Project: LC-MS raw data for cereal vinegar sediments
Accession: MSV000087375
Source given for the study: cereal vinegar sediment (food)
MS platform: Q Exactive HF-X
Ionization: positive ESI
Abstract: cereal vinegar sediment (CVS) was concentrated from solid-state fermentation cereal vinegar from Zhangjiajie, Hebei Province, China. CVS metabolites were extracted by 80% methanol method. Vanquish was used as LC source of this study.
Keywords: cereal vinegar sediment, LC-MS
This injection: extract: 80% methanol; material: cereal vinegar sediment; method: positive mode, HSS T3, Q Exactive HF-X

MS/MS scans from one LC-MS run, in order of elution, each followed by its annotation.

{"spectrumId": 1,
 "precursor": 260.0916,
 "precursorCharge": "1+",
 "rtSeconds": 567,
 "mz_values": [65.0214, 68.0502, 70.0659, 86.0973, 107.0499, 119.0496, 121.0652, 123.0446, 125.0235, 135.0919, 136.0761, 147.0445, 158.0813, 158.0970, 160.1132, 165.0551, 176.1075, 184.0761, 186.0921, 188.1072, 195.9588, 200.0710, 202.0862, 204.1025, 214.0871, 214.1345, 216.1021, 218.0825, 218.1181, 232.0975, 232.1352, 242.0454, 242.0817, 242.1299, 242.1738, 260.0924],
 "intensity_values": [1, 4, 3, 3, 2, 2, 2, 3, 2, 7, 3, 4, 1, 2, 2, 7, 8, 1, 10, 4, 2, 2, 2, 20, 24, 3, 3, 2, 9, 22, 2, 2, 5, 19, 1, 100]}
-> The ion is C14H14NO4+.

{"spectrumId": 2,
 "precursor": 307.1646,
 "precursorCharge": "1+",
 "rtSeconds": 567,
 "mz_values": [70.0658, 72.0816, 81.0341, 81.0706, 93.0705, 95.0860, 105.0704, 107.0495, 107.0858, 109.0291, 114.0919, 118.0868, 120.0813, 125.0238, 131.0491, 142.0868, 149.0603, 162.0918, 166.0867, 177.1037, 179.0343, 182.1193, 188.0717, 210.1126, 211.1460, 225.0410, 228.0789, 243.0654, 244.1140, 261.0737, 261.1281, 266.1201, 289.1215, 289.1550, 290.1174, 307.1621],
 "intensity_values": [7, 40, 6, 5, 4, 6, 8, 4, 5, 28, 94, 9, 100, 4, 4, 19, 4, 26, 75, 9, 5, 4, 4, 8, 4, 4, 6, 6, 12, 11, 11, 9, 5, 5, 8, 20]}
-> C16H23N2O4+; most likely C16H22N2O4 as [M+H]+. No structure assigned. Likely class: Carboxylic acids and derivatives.

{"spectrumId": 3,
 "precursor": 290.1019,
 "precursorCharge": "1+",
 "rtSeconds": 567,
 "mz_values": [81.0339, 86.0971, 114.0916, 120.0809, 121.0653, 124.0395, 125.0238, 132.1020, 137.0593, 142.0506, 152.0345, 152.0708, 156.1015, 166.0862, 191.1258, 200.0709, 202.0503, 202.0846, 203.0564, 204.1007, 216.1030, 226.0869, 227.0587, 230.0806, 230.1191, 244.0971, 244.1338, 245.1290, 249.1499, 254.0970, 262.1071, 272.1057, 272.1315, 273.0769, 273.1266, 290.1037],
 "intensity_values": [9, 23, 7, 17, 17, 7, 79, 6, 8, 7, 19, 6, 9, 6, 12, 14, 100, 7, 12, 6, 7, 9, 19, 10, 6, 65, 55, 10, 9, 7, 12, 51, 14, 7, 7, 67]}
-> C15H16NO5+; most likely C15H15NO5 as [M+H]+. No structure assigned.

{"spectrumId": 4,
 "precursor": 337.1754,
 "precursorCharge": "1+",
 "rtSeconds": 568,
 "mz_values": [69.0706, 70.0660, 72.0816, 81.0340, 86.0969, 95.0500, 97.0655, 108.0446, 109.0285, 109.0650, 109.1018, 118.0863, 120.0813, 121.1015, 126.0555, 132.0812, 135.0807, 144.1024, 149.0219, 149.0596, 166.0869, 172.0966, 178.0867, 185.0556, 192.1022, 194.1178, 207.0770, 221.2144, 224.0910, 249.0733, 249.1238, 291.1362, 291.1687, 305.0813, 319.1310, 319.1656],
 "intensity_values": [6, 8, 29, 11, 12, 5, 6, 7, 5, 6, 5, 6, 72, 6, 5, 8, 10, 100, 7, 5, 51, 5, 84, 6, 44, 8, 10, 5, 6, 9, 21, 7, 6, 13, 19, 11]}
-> C17H25N2O5+; most likely C17H24N2O5 as [M+H]+. No structure assigned. Likely class: Carboxylic acids and derivatives.

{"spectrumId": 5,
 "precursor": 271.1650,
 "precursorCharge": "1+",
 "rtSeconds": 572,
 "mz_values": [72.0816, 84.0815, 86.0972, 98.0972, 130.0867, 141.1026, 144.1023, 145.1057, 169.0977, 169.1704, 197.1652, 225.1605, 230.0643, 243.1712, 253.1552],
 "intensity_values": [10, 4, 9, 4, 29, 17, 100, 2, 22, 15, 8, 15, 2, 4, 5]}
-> The ion is C13H23N2O4+. Likely class: Carboxylic acids and derivatives.

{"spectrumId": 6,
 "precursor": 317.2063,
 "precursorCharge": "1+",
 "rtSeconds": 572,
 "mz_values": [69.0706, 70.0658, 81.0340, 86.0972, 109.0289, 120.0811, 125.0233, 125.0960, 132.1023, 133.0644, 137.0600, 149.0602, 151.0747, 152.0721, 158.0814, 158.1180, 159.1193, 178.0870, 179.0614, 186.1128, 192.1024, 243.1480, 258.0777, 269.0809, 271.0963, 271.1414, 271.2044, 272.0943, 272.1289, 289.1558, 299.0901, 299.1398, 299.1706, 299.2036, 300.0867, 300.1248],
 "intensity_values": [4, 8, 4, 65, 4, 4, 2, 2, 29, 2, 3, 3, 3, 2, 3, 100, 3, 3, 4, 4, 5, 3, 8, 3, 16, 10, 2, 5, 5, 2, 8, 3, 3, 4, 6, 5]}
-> C15H29N2O5+; most likely C15H28N2O5 as [M+H]+. No structure assigned. Likely class: Carboxylic acids and derivatives.

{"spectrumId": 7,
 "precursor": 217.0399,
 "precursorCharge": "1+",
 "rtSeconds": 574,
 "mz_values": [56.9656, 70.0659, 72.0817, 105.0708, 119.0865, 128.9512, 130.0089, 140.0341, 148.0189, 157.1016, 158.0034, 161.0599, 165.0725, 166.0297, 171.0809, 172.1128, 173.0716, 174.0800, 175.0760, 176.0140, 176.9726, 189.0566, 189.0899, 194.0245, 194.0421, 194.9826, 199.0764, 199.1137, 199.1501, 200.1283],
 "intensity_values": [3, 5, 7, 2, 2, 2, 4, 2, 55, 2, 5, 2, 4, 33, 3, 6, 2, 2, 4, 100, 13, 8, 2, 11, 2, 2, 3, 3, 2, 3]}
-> No annotation.

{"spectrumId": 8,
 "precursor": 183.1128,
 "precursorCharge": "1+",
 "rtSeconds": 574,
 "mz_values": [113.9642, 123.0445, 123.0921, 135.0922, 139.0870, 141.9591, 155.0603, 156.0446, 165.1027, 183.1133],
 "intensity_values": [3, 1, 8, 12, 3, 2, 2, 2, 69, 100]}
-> The ion is C9H15N2O2+.

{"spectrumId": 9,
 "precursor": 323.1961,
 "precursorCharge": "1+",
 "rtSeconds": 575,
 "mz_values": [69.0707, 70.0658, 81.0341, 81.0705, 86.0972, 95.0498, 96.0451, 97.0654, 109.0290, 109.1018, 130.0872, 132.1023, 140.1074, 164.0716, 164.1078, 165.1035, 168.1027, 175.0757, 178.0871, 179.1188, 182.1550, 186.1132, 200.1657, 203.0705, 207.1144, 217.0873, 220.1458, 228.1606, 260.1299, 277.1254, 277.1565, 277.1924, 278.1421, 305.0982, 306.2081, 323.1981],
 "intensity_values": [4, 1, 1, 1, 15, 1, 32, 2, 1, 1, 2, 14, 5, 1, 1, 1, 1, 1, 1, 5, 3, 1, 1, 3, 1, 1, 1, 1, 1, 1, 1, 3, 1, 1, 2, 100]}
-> The ion is C17H27N2O4+. Likely class: Carboxylic acids and derivatives.

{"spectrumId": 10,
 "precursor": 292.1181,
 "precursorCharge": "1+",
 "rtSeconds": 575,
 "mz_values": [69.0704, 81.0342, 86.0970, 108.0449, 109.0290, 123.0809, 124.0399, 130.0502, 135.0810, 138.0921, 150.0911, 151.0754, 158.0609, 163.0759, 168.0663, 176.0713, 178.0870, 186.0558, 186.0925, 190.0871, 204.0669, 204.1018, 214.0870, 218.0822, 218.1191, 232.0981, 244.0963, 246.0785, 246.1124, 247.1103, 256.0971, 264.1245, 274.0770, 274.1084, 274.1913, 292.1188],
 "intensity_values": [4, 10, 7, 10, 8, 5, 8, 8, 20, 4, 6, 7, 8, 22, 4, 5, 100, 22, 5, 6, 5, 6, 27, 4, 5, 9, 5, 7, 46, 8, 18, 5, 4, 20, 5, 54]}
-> The ion is C15H18NO5+.

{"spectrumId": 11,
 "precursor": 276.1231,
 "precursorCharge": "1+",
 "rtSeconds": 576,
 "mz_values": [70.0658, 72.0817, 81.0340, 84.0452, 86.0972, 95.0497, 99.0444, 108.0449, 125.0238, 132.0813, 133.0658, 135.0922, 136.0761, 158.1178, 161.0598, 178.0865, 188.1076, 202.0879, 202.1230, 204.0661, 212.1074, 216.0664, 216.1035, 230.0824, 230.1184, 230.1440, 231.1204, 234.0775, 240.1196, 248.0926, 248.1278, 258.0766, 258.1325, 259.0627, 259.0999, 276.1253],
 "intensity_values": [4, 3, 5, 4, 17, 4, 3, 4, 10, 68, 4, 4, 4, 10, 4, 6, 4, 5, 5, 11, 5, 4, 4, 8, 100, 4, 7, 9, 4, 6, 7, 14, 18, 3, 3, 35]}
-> The ion is C15H18NO4+.

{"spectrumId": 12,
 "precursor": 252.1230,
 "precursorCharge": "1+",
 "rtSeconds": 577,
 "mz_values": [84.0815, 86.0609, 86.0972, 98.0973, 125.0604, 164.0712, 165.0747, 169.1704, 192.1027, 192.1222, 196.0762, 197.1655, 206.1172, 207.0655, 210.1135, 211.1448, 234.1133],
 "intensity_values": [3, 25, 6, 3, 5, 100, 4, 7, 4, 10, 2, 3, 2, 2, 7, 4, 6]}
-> C13H18NO4+; most likely C13H17NO4 as [M+H]+. No structure assigned.

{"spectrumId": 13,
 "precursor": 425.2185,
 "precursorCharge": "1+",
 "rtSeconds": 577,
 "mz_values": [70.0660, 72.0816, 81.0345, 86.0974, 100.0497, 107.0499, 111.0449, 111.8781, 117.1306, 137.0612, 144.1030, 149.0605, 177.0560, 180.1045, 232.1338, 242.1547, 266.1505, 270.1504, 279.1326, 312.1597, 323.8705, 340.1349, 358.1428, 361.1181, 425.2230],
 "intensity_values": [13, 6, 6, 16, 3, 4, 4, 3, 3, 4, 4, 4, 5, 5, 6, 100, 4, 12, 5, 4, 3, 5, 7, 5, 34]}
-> Unassigned.

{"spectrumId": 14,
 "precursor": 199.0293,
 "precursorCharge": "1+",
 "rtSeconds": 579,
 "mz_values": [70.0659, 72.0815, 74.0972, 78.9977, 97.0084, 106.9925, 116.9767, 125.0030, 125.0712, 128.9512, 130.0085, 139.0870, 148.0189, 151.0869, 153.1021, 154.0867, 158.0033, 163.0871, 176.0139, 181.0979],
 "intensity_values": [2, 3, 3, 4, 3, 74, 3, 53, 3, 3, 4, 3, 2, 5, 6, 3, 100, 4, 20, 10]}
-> Unassigned.

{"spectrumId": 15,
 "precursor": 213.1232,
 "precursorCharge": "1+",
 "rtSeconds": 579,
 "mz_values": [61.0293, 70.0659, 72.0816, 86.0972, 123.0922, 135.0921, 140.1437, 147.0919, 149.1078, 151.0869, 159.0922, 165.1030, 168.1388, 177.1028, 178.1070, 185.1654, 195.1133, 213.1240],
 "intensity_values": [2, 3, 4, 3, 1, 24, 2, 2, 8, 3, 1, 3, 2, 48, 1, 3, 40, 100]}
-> The ion is C10H17N2O3+. Likely class: Diazines.

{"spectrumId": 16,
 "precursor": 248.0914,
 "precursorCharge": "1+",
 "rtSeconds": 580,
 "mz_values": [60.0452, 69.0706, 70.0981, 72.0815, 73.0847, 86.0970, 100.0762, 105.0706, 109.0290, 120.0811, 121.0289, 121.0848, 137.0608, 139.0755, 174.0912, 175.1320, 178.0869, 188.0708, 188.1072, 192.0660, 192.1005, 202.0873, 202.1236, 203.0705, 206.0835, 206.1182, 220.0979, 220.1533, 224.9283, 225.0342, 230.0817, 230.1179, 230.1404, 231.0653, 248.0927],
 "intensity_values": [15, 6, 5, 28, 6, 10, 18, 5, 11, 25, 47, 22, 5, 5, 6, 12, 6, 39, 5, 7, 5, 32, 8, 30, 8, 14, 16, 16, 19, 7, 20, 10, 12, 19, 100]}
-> The ion is C13H14NO4+.

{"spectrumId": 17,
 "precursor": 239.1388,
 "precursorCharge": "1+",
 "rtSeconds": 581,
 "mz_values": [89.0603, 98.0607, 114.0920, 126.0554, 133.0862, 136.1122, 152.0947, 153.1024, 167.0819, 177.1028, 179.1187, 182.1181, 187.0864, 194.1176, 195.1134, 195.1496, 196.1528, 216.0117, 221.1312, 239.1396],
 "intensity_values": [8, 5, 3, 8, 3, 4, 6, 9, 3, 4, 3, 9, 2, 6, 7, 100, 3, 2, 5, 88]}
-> The ion is C12H19N2O3+.

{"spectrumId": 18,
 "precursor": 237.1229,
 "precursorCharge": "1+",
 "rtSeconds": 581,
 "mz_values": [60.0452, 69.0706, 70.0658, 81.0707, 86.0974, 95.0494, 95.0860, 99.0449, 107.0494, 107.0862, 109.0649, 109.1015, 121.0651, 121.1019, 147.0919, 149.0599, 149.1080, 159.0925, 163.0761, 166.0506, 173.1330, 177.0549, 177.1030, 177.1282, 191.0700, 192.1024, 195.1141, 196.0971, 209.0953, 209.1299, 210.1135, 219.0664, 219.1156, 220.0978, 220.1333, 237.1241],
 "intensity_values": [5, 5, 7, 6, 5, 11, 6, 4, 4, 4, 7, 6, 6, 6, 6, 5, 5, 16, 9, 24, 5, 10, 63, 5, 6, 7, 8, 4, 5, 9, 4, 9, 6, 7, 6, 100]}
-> Ion formula probably C12H17N2O3+.
